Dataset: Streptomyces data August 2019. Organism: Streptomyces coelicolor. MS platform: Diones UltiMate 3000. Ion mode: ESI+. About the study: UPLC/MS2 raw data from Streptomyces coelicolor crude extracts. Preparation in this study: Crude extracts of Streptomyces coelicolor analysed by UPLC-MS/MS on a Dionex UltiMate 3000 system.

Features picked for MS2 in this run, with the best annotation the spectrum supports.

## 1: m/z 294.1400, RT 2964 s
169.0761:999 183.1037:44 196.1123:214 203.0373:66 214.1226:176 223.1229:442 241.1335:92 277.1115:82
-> No confident match or formula.

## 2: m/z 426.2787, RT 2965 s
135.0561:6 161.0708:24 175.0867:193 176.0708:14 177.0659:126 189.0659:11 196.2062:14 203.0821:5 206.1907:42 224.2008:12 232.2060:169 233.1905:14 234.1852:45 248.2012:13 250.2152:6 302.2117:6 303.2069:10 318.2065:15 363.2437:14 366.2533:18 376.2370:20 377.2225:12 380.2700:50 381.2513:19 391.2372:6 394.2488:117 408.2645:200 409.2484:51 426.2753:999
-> Unassigned.

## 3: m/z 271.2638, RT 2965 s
53.0331:16 55.0553:135[C4H7+] 57.0710:483[C4H9+] 59.0502:31[C3H7O+] 67.0553:29[C5H7+] 69.0709:211[C5H9+] 71.0501:39[C4H7O+] 71.0865:273[C5H11+] 73.0655:35[C4H9O+ (loss of C13H26O)] 79.0550:27[C6H7+ (loss of C11H28O2)] 81.0706:79[C6H9+ (loss of C11H26O2)] 83.0863:141[C6H11+ (loss of C11H24O2)] 85.0656:19 85.1020:172[C6H13+ (loss of C11H22O2)] 89.0604:38 93.0705:29[C7H9+ (loss of C10H26O2)] 95.0861:64[C7H11+ (loss of C10H24O2)] 97.0653:72[C6H9O+ (loss of C11H26O)] 97.1019:134[C7H13+ (loss of C10H22O2)] 103.0759:365[C5H11O2+ (loss of C12H24)] 107.0859:26[C8H11+ (loss of C9H24O2)] 109.1019:36[C8H13+ (loss of C9H22O2)] 111.0808:30[C7H11O+ (loss of C10H24O)] 115.0754:20[C6H11O2+ (loss of C11H24)] 117.0914:226[C6H13O2+ (loss of C11H22)] 121.1015:78[C9H13+ (loss of C8H22O2)] 125.0963:80[C8H13O+ (loss of C9H22O)] 131.1069:31[C7H15O2+ (loss of C10H20)] 135.1165:26 139.1120:19 149.1328:25[C11H17+ (loss of C6H18O2)] 163.1480:34 175.1160:19 200.2014:24 224.8992:25 271.2631:999[C17H35O2+ precursor]
-> Likely formula C17H34O2 ([M+H]+, ion C17H35O2+). Likely class: Fatty Acyls. Confidence 0.99.
Candidates for C17H34O2 [M+H]+, with the chance of each: Methyl hexadecanoate, CCCCCCCCCCCCCCCC(=O)OC, p=38%; none of these, p=62%

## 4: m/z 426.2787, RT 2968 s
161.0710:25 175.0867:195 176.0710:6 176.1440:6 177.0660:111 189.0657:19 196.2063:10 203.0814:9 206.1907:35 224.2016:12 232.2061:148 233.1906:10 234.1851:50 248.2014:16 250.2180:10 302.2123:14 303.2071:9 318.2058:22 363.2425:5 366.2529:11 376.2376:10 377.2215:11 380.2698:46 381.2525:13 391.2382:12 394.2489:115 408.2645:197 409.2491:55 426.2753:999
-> No annotation.

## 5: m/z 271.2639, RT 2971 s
55.0552:105[C4H7+] 57.0346:18 57.0710:523[C4H9+] 59.0501:28[C3H7O+] 67.0552:32[C5H7+] 69.0709:209[C5H9+] 71.0501:32[C4H7O+] 71.0865:233[C5H11+] 73.0658:37[C4H9O+ (loss of C13H26O)] 81.0706:71[C6H9+ (loss of C11H26O2)] 83.0863:170[C6H11+ (loss of C11H24O2)] 85.1019:136[C6H13+ (loss of C11H22O2)] 89.0604:31 95.0861:79[C7H11+ (loss of C10H24O2)] 97.0656:63[C6H9O+ (loss of C11H26O)] 97.1018:104[C7H13+ (loss of C10H22O2)] 101.0605:22[C5H9O2+ (loss of C12H26)] 103.0760:346[C5H11O2+ (loss of C12H24)] 107.0859:26[C8H11+ (loss of C9H24O2)] 109.1017:25[C8H13+ (loss of C9H22O2)] 111.0809:33[C7H11O+ (loss of C10H24O)] 111.1175:27[C8H15+ (loss of C9H20O2)] 115.0761:22[C6H11O2+ (loss of C11H24)] 117.0915:176[C6H13O2+ (loss of C11H22)] 125.0963:63[C8H13O+ (loss of C9H22O)] 131.1068:58[C7H15O2+ (loss of C10H20)] 135.1173:58[C10H15+ (loss of C7H20O2)] 145.1227:28[C8H17O2+ (loss of C9H18)] 149.1335:22[C11H17+ (loss of C6H18O2)] 153.1275:25 163.1481:21 173.1535:17 187.1708:19 202.1410:18 250.0288:19 271.2632:999[C17H35O2+ precursor]
-> Likely formula C17H34O2 ([M+H]+, ion C17H35O2+). Likely class: Fatty Acyls. Confidence 0.98.
Candidates for C17H34O2 [M+H]+, with the chance of each: Methyl hexadecanoate, CCCCCCCCCCCCCCCC(=O)OC, p=38%; none of these, p=62%

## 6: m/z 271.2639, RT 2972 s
55.0552:92[C4H7+] 57.0710:457[C4H9+] 67.0551:19[C5H7+] 69.0709:192[C5H9+] 71.0501:34[C4H7O+] 71.0865:306[C5H11+] 73.0658:56[C4H9O+ (loss of C13H26O)] 81.0707:70[C6H9+ (loss of C11H26O2)] 83.0864:212[C6H11+ (loss of C11H24O2)] 85.1021:162[C6H13+ (loss of C11H22O2)] 89.0601:43 93.0709:20[C7H9+ (loss of C10H26O2)] 95.0861:80[C7H11+ (loss of C10H24O2)] 97.0655:68[C6H9O+ (loss of C11H26O)] 97.1017:109[C7H13+ (loss of C10H22O2)] 103.0761:339[C5H11O2+ (loss of C12H24)] 107.0858:34[C8H11+ (loss of C9H24O2)] 109.1016:27[C8H13+ (loss of C9H22O2)] 111.0807:39[C7H11O+ (loss of C10H24O)] 115.0755:18 117.0915:190[C6H13O2+ (loss of C11H22)] 121.1014:71[C9H13+ (loss of C8H22O2)] 125.0966:64[C8H13O+ (loss of C9H22O)] 131.1071:31[C7H15O2+ (loss of C10H20)] 135.1166:35[C10H15+ (loss of C7H20O2)] 139.1119:24[C9H15O+ (loss of C8H20O)] 149.1324:31[C11H17+ (loss of C6H18O2)] 163.1484:26 184.1118:18 187.1692:20 220.2392:19 246.0133:16 248.1251:31 271.2633:999[C17H35O2+ precursor]
-> Likely formula C17H34O2 ([M+H]+, ion C17H35O2+). Likely class: Fatty Acyls. Confidence 0.99.
Candidates for C17H34O2 [M+H]+, with the chance of each: Methyl hexadecanoate, CCCCCCCCCCCCCCCC(=O)OC, p=38%; none of these, p=62%

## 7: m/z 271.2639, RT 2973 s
55.0553:121[C4H7+] 57.0348:19 57.0710:504[C4H9+] 59.0503:19 67.0553:27[C5H7+] 69.0709:239[C5H9+] 71.0865:362[C5H11+] 73.0656:32[C4H9O+ (loss of C13H26O)] 81.0706:86[C6H9+ (loss of C11H26O2)] 83.0501:20 83.0863:211[C6H11+ (loss of C11H24O2)] 85.1020:175[C6H13+ (loss of C11H22O2)] 89.0604:72 91.0572:20 93.0704:33[C7H9+ (loss of C10H26O2)] 95.0862:126[C7H11+ (loss of C10H24O2)] 97.0653:44[C6H9O+ (loss of C11H26O)] 97.1020:174[C7H13+ (loss of C10H22O2)] 101.0600:23[C5H9O2+ (loss of C12H26)] 103.0761:463[C5H11O2+ (loss of C12H24)] 107.0860:40[C8H11+ (loss of C9H24O2)] 109.1016:23[C8H13+ (loss of C9H22O2)] 111.0809:31[C7H11O+ (loss of C10H24O)] 111.1171:21[C8H15+ (loss of C9H20O2)] 117.0915:207[C6H13O2+ (loss of C11H22)] 121.1014:71[C9H13+ (loss of C8H22O2)] 125.0964:84[C8H13O+ (loss of C9H22O)] 131.1063:43 135.1170:38[C10H15+ (loss of C7H20O2)] 138.1257:20 139.1118:30[C9H15O+ (loss of C8H20O)] 149.1328:33[C11H17+ (loss of C6H18O2)] 163.1486:23 224.9016:19 248.1227:31 271.2633:999[C17H35O2+ precursor]
-> Likely formula C17H34O2 ([M+H]+, ion C17H35O2+). Likely class: Fatty Acyls. Confidence 0.99.
Candidates for C17H34O2 [M+H]+, with the chance of each: Methyl hexadecanoate, CCCCCCCCCCCCCCCC(=O)OC, p=38%; none of these, p=62%

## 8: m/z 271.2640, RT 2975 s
55.0552:120[C4H7+] 57.0710:500[C4H9+] 59.0503:23[C3H7O+] 67.0553:21[C5H7+] 69.0709:232[C5H9+] 71.0865:311[C5H11+] 73.0658:35[C4H9O+ (loss of C13H26O)] 81.0706:82[C6H9+ (loss of C11H26O2)] 83.0864:192[C6H11+ (loss of C11H24O2)] 85.1020:152[C6H13+ (loss of C11H22O2)] 89.0604:44 93.0704:26[C7H9+ (loss of C10H26O2)] 95.0861:92[C7H11+ (loss of C10H24O2)] 97.0656:38[C6H9O+ (loss of C11H26O)] 97.1017:142[C7H13+ (loss of C10H22O2)] 101.0605:25[C5H9O2+ (loss of C12H26)] 103.0759:336[C5H11O2+ (loss of C12H24)] 107.0857:28[C8H11+ (loss of C9H24O2)] 109.1017:43[C8H13+ (loss of C9H22O2)] 111.0811:29[C7H11O+ (loss of C10H24O)] 111.1171:32[C8H15+ (loss of C9H20O2)] 117.0915:175[C6H13O2+ (loss of C11H22)] 121.1014:47[C9H13+ (loss of C8H22O2)] 123.0653:23 125.0968:26[C8H13O+ (loss of C9H22O)] 131.1071:47[C7H15O2+ (loss of C10H20)] 135.1169:73[C10H15+ (loss of C7H20O2)] 149.1320:32 248.1237:40 253.1566:24 271.2631:999[C17H35O2+ precursor]
-> Likely formula C17H34O2 ([M+H]+, ion C17H35O2+). Likely class: Fatty Acyls. Confidence 0.99.
Candidates for C17H34O2 [M+H]+, with the chance of each: Methyl hexadecanoate, CCCCCCCCCCCCCCCC(=O)OC, p=38%; none of these, p=62%

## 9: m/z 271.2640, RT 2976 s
55.0552:93[C4H7+] 57.0710:455[C4H9+] 59.0503:19[C3H7O+] 67.0552:31[C5H7+] 69.0709:225[C5H9+] 71.0865:283[C5H11+] 73.0658:21[C4H9O+ (loss of C13H26O)] 81.0707:112[C6H9+ (loss of C11H26O2)] 83.0864:200[C6H11+ (loss of C11H24O2)] 85.0656:28[C5H9O+ (loss of C12H26O)] 85.1020:153[C6H13+ (loss of C11H22O2)] 89.0605:25 93.0702:26[C7H9+ (loss of C10H26O2)] 95.0860:106[C7H11+ (loss of C10H24O2)] 97.0652:34[C6H9O+ (loss of C11H26O)] 97.1019:103[C7H13+ (loss of C10H22O2)] 101.0603:27[C5H9O2+ (loss of C12H26)] 103.0760:402[C5H11O2+ (loss of C12H24)] 107.0860:29[C8H11+ (loss of C9H24O2)] 109.1020:28[C8H13+ (loss of C9H22O2)] 111.0809:29[C7H11O+ (loss of C10H24O)] 115.0757:25[C6H11O2+ (loss of C11H24)] 117.0915:183[C6H13O2+ (loss of C11H22)] 121.1017:42[C9H13+ (loss of C8H22O2)] 123.1169:24[C9H15+ (loss of C8H20O2)] 125.0968:39[C8H13O+ (loss of C9H22O)] 131.1071:73[C7H15O2+ (loss of C10H20)] 135.1171:79[C10H15+ (loss of C7H20O2)] 139.1113:20 145.1221:36 149.1332:33[C11H17+ (loss of C6H18O2)] 271.2632:999[C17H35O2+ precursor]
-> Likely formula C17H34O2 ([M+H]+, ion C17H35O2+). Likely class: Fatty Acyls. Confidence 0.99.
Candidates for C17H34O2 [M+H]+, with the chance of each: Methyl hexadecanoate, CCCCCCCCCCCCCCCC(=O)OC, p=38%; none of these, p=62%

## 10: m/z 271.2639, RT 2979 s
55.0552:126[C4H7+] 57.0710:563[C4H9+] 58.9139:17 59.0500:28[C3H7O+] 67.0550:27[C5H7+] 69.0708:237[C5H9+] 71.0500:39[C4H7O+] 71.0865:306[C5H11+] 73.0656:35[C4H9O+ (loss of C13H26O)] 81.0707:117[C6H9+ (loss of C11H26O2)] 83.0863:201[C6H11+ (loss of C11H24O2)] 85.1021:174[C6H13+ (loss of C11H22O2)] 89.0603:51 93.0704:30[C7H9+ (loss of C10H26O2)] 95.0861:98[C7H11+ (loss of C10H24O2)] 97.0658:33[C6H9O+ (loss of C11H26O)] 97.1019:151[C7H13+ (loss of C10H22O2)] 103.0759:365[C5H11O2+ (loss of C12H24)] 107.0860:28[C8H11+ (loss of C9H24O2)] 111.0811:36[C7H11O+ (loss of C10H24O)] 111.1171:34[C8H15+ (loss of C9H20O2)] 117.0913:245[C6H13O2+ (loss of C11H22)] 121.1016:45[C9H13+ (loss of C8H22O2)] 125.0961:40[C8H13O+ (loss of C9H22O)] 131.1066:37[C7H15O2+ (loss of C10H20)] 135.1174:35[C10H15+ (loss of C7H20O2)] 145.1220:37 149.1327:41[C11H17+ (loss of C6H18O2)] 174.9020:24 248.1254:42 271.2632:999[C17H35O2+ precursor]
-> Likely formula C17H34O2 ([M+H]+, ion C17H35O2+). Likely class: Fatty Acyls. Confidence 0.99.
Candidates for C17H34O2 [M+H]+, with the chance of each: Methyl hexadecanoate, CCCCCCCCCCCCCCCC(=O)OC, p=38%; none of these, p=62%

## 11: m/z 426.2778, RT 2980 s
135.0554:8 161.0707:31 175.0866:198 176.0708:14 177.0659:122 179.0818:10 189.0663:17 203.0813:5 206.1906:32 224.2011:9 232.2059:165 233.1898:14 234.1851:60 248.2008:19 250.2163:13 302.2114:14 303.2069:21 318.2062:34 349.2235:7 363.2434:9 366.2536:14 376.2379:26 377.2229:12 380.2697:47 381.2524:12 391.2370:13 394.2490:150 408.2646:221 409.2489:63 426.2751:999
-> No annotation.

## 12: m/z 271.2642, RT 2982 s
55.0553:114[C4H7+] 57.0709:545[C4H9+] 59.0500:29[C3H7O+] 61.8974:21 67.0552:26[C5H7+] 69.0708:188[C5H9+] 71.0864:290[C5H11+] 73.0656:29[C4H9O+ (loss of C13H26O)] 81.0709:64[C6H9+ (loss of C11H26O2)] 83.0864:201[C6H11+ (loss of C11H24O2)] 85.1020:169[C6H13+ (loss of C11H22O2)] 89.0605:27 95.0863:98[C7H11+ (loss of C10H24O2)] 97.0649:27[C6H9O+ (loss of C11H26O)] 97.1018:173[C7H13+ (loss of C10H22O2)] 97.9117:20 101.0603:25[C5H9O2+ (loss of C12H26)] 103.0759:317[C5H11O2+ (loss of C12H24)] 107.0862:36[C8H11+ (loss of C9H24O2)] 109.1017:27[C8H13+ (loss of C9H22O2)] 111.0807:38[C7H11O+ (loss of C10H24O)] 111.1172:32[C8H15+ (loss of C9H20O2)] 117.0915:208[C6H13O2+ (loss of C11H22)] 121.1013:26[C9H13+ (loss of C8H22O2)] 125.0964:46[C8H13O+ (loss of C9H22O)] 131.1072:42[C7H15O2+ (loss of C10H20)] 135.1167:22[C10H15+ (loss of C7H20O2)] 139.1119:20 145.1224:24[C8H17O2+ (loss of C9H18)] 149.1325:23[C11H17+ (loss of C6H18O2)] 233.0418:19 248.1236:24 271.2631:999[C17H35O2+ precursor]
-> Likely formula C17H34O2 ([M+H]+, ion C17H35O2+). Likely class: Fatty Acyls. Confidence 0.99.
Candidates for C17H34O2 [M+H]+, with the chance of each: Methyl hexadecanoate, CCCCCCCCCCCCCCCC(=O)OC, p=38%; none of these, p=62%

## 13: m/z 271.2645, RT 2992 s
53.0224:12 55.0552:88[C4H7+] 57.0710:541[C4H9+] 59.0502:17 67.0550:17 69.0709:202[C5H9+] 71.0864:249[C5H11+] 73.0655:30[C4H9O+ (loss of C13H26O)] 81.0706:41[C6H9+ (loss of C11H26O2)] 83.0864:153[C6H11+ (loss of C11H24O2)] 85.1020:126[C6H13+ (loss of C11H22O2)] 89.0603:36 93.0707:27[C7H9+ (loss of C10H26O2)] 95.0860:87[C7H11+ (loss of C10H24O2)] 97.0654:36[C6H9O+ (loss of C11H26O)] 97.1018:139[C7H13+ (loss of C10H22O2)] 101.0604:18 103.0759:366[C5H11O2+ (loss of C12H24)] 111.0808:22[C7H11O+ (loss of C10H24O)] 111.1174:31[C8H15+ (loss of C9H20O2)] 117.0915:198[C6H13O2+ (loss of C11H22)] 121.1012:28[C9H13+ (loss of C8H22O2)] 125.0959:33[C8H13O+ (loss of C9H22O)] 131.1070:42[C7H15O2+ (loss of C10H20)] 135.1167:73[C10H15+ (loss of C7H20O2)] 137.0038:18 139.1119:24[C9H15O+ (loss of C8H20O)] 149.1326:28[C11H17+ (loss of C6H18O2)] 195.7799:18 271.2631:999[C17H35O2+ precursor]
-> Likely formula C17H34O2 ([M+H]+, ion C17H35O2+). Likely class: Fatty Acyls. Confidence 0.99.
Candidates for C17H34O2 [M+H]+, with the chance of each: Methyl hexadecanoate, CCCCCCCCCCCCCCCC(=O)OC, p=38%; none of these, p=62%

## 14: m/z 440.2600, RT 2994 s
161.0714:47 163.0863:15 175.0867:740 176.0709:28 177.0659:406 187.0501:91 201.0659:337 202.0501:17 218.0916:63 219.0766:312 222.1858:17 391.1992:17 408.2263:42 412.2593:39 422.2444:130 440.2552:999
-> Unassigned.

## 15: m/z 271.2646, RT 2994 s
55.0552:100[C4H7+] 57.0710:440[C4H9+] 59.0501:24[C3H7O+] 67.0551:35[C5H7+] 69.0709:213[C5H9+] 71.0501:31[C4H7O+] 71.0865:276[C5H11+] 73.0658:20[C4H9O+ (loss of C13H26O)] 81.0707:109[C6H9+ (loss of C11H26O2)] 83.0865:157[C6H11+ (loss of C11H24O2)] 85.1019:142[C6H13+ (loss of C11H22O2)] 89.0602:81 93.0705:37[C7H9+ (loss of C10H26O2)] 95.0861:83[C7H11+ (loss of C10H24O2)] 97.0656:44[C6H9O+ (loss of C11H26O)] 97.1017:135[C7H13+ (loss of C10H22O2)] 101.0603:24[C5H9O2+ (loss of C12H26)] 103.0760:288[C5H11O2+ (loss of C12H24)] 111.0808:43[C7H11O+ (loss of C10H24O)] 111.1175:27[C8H15+ (loss of C9H20O2)] 115.0758:29[C6H11O2+ (loss of C11H24)] 117.0914:200[C6H13O2+ (loss of C11H22)] 121.0652:24 121.0900:19 121.1013:31[C9H13+ (loss of C8H22O2)] 131.1077:35[C7H15O2+ (loss of C10H20)] 135.1169:44[C10H15+ (loss of C7H20O2)] 139.1121:36[C9H15O+ (loss of C8H20O)] 140.9444:21 149.1327:26[C11H17+ (loss of C6H18O2)] 153.1272:23 219.2095:23 259.0438:21 271.2632:999[C17H35O2+ precursor]
-> Likely formula C17H34O2 ([M+H]+, ion C17H35O2+). Likely class: Fatty Acyls. Confidence 0.99.
Candidates for C17H34O2 [M+H]+, with the chance of each: Methyl hexadecanoate, CCCCCCCCCCCCCCCC(=O)OC, p=38%; none of these, p=62%

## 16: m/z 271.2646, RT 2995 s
55.0553:124[C4H7+] 57.0710:488[C4H9+] 69.0709:284[C5H9+] 71.0865:371[C5H11+] 73.0656:61[C4H9O+ (loss of C13H26O)] 81.0708:57[C6H9+ (loss of C11H26O2)] 83.0863:252[C6H11+ (loss of C11H24O2)] 85.0660:24[C5H9O+ (loss of C12H26O)] 85.1021:204[C6H13+ (loss of C11H22O2)] 89.0604:35 93.0703:27[C7H9+ (loss of C10H26O2)] 95.0864:119[C7H11+ (loss of C10H24O2)] 97.0654:102[C6H9O+ (loss of C11H26O)] 97.1017:152[C7H13+ (loss of C10H22O2)] 101.0604:35[C5H9O2+ (loss of C12H26)] 103.0760:375[C5H11O2+ (loss of C12H24)] 107.0862:23[C8H11+ (loss of C9H24O2)] 111.0809:31[C7H11O+ (loss of C10H24O)] 111.1172:35[C8H15+ (loss of C9H20O2)] 117.0914:229[C6H13O2+ (loss of C11H22)] 121.1016:29[C9H13+ (loss of C8H22O2)] 131.1073:40[C7H15O2+ (loss of C10H20)] 135.1172:56[C10H15+ (loss of C7H20O2)] 149.1329:56[C11H17+ (loss of C6H18O2)] 159.0982:28 224.8997:26 245.7972:24 271.2631:999[C17H35O2+ precursor]
-> Likely formula C17H34O2 ([M+H]+, ion C17H35O2+). Likely class: Fatty Acyls. Confidence 0.98.
Candidates for C17H34O2 [M+H]+, with the chance of each: Methyl hexadecanoate, CCCCCCCCCCCCCCCC(=O)OC, p=38%; none of these, p=62%

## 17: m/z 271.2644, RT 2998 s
55.0552:116[C4H7+] 57.0710:452[C4H9+] 59.0501:20[C3H7O+] 67.0551:24[C5H7+] 69.0710:193[C5H9+] 71.0501:38[C4H7O+] 71.0865:311[C5H11+] 73.0657:26[C4H9O+ (loss of C13H26O)] 81.0706:83[C6H9+ (loss of C11H26O2)] 83.0864:188[C6H11+ (loss of C11H24O2)] 85.1021:165[C6H13+ (loss of C11H22O2)] 89.0606:37 93.0701:35[C7H9+ (loss of C10H26O2)] 95.0860:48[C7H11+ (loss of C10H24O2)] 97.0652:83[C6H9O+ (loss of C11H26O)] 97.1021:188[C7H13+ (loss of C10H22O2)] 103.0759:279[C5H11O2+ (loss of C12H24)] 107.0860:28[C8H11+ (loss of C9H24O2)] 109.1017:25[C8H13+ (loss of C9H22O2)] 111.0811:25[C7H11O+ (loss of C10H24O)] 111.1174:40[C8H15+ (loss of C9H20O2)] 117.0915:220[C6H13O2+ (loss of C11H22)] 121.1016:33[C9H13+ (loss of C8H22O2)] 131.1066:43[C7H15O2+ (loss of C10H20)] 135.1171:87[C10H15+ (loss of C7H20O2)] 149.1325:25[C11H17+ (loss of C6H18O2)] 156.1015:22 218.9093:22 219.2118:28[C16H27+ (loss of CH8O2)] 271.2632:999[C17H35O2+ precursor]
-> Likely formula C17H34O2 ([M+H]+, ion C17H35O2+). Likely class: Fatty Acyls. Confidence 0.99.
Candidates for C17H34O2 [M+H]+, with the chance of each: Methyl hexadecanoate, CCCCCCCCCCCCCCCC(=O)OC, p=38%; none of these, p=62%

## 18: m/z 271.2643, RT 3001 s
55.0552:159[C4H7+] 57.0710:516[C4H9+] 58.0783:18 59.0501:25[C3H7O+] 67.0550:25[C5H7+] 69.0709:234[C5H9+] 71.0864:340[C5H11+] 73.0657:24[C4H9O+ (loss of C13H26O)] 74.8731:26 81.0707:82[C6H9+ (loss of C11H26O2)] 83.0862:226[C6H11+ (loss of C11H24O2)] 85.0656:22[C5H9O+ (loss of C12H26O)] 85.1021:173[C6H13+ (loss of C11H22O2)] 89.0603:47 93.0702:30[C7H9+ (loss of C10H26O2)] 95.0861:118[C7H11+ (loss of C10H24O2)] 97.0651:82[C6H9O+ (loss of C11H26O)] 97.1017:109[C7H13+ (loss of C10H22O2)] 103.0760:377[C5H11O2+ (loss of C12H24)] 107.0858:39[C8H11+ (loss of C9H24O2)] 111.1170:27[C8H15+ (loss of C9H20O2)] 117.0913:242[C6H13O2+ (loss of C11H22)] 121.1018:82[C9H13+ (loss of C8H22O2)] 125.0964:31[C8H13O+ (loss of C9H22O)] 131.1068:43[C7H15O2+ (loss of C10H20)] 135.1165:28 139.1116:24[C9H15O+ (loss of C8H20O)] 149.1324:30[C11H17+ (loss of C6H18O2)] 167.1767:19 220.8730:20 250.0906:22 271.2631:999[C17H35O2+ precursor]
-> Likely formula C17H34O2 ([M+H]+, ion C17H35O2+). Likely class: Fatty Acyls. Confidence 0.98.
Candidates for C17H34O2 [M+H]+, with the chance of each: Methyl hexadecanoate, CCCCCCCCCCCCCCCC(=O)OC, p=38%; none of these, p=62%
